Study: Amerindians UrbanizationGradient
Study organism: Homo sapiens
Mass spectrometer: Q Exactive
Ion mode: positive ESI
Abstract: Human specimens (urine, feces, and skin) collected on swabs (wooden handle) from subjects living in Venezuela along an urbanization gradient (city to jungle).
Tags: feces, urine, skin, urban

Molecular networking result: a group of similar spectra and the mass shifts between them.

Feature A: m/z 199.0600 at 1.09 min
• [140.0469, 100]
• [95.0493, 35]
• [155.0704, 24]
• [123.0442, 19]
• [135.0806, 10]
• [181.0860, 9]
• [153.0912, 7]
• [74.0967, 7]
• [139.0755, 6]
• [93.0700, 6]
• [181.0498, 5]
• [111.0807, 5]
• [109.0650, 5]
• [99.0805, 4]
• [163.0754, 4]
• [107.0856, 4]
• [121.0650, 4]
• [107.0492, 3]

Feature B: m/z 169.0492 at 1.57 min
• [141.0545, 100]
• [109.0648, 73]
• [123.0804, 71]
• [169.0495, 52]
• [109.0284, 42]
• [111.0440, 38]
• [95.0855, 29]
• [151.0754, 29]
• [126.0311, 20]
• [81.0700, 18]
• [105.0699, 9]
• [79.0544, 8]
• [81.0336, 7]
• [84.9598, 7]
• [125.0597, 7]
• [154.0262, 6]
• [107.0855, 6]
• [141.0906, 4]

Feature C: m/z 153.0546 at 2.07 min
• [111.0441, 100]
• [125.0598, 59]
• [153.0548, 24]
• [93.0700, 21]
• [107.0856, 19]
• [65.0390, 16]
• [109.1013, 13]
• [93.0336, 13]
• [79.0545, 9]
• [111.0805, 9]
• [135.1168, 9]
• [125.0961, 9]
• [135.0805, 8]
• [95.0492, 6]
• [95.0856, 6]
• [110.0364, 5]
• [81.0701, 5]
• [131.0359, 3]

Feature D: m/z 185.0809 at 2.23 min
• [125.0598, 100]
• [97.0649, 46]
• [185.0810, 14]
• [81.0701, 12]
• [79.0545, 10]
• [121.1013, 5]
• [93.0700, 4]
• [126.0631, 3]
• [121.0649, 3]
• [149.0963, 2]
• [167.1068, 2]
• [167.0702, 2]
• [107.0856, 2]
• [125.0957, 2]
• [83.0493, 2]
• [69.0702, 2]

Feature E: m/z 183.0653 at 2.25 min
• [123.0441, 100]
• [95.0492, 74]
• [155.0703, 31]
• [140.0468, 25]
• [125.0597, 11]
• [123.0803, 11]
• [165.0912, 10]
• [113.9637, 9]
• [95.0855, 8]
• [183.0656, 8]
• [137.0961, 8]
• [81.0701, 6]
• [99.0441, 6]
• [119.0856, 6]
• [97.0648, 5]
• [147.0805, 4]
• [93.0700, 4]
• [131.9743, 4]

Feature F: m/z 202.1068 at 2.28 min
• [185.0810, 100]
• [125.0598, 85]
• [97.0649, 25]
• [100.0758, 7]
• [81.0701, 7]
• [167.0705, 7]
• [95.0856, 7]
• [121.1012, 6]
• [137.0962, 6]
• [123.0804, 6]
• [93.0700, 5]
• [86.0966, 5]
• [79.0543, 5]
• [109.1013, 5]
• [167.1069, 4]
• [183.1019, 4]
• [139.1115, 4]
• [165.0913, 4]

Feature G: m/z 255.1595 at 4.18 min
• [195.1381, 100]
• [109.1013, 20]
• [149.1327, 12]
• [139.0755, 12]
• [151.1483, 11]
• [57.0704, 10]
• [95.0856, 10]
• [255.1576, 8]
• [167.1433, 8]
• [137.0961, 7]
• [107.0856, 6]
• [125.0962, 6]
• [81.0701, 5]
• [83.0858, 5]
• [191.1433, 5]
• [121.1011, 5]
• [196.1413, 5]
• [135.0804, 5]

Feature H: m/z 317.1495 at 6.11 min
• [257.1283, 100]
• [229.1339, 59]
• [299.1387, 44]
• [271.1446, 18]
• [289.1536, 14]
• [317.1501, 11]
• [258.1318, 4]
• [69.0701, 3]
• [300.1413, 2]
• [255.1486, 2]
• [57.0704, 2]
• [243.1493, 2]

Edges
A - E: 15.9947 (+O)
D - E: 2.0155 (+H2)
E - B: 14.0161 (+CH2)
H - D: 132.0687 (+C8H8N2)
G - D: 70.0786 (+C5H10)
F - D: 17.0260 (+H3N)
B - C: 15.9946 (+O)

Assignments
A: Fragments: 181.0498 C9H9O4+, 155.0704 C8H11O3+, 123.0442 C7H7O2+, 95.0493 C6H7O+. [M+H]+ of C9H10O5. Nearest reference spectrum Syringic acid, c1(OC)cc(C(=O)O)cc(OC)c1O; the fit is partial, so an isomer is as likely.
E: Fragment formulas: 123.0441 C7H7O2+, 95.0492 C6H7O+. Likely formula C9H10O4 ([M+H]+, ion C9H11O4+).
D: Main product ions: 125.0598 C7H9O2+, 97.0649 C6H9O+, 81.0701 C6H9+, 79.0545 C6H7+. The ion is C9H13O4+. May be an in-source fragment of F.
B: Assigned ions: 141.0545 C7H9O3+, 109.0284 C6H5O2+. Likely formula C8H8O4 ([M+H]+, ion C8H9O4+).
H: Likely formula C17H20N2O4 ([M+H]+, ion C17H21N2O4+). Likely class: Tetrapyrroles and derivatives.
G: The ion is C14H23O4+.
F: The ion is C9H16NO4+.
C: The ion is C8H9O3+.
